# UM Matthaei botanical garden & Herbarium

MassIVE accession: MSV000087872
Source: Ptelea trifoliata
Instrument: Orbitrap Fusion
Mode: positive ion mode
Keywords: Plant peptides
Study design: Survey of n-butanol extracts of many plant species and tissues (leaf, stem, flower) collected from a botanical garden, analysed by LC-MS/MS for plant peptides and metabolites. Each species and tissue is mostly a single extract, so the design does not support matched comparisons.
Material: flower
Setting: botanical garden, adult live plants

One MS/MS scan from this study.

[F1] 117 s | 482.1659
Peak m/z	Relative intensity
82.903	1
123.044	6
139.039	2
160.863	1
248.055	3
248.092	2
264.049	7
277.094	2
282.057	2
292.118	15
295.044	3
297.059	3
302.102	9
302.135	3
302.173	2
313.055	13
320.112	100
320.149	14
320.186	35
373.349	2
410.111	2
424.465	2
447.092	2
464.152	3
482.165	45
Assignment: Precursor ion composition C22H28NO11+; no structure assigned.
Fragment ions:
- m/z 482.165 precursor
- m/z 320.186 C18H26NO4+ (C4H2O7 lost)
- m/z 320.149 C17H22NO5+ (C5H6O6 lost)
- m/z 320.112 C16H18NO6+ (C6H10O5 lost)
- m/z 313.055 C13H13O9+ (C9H15NO2 lost)
- m/z 302.102 C16H16NO5+ (C6H12O6 lost)
- m/z 292.118 C15H18NO5+ (C7H10O6 lost)
- m/z 123.044 C7H7O2+
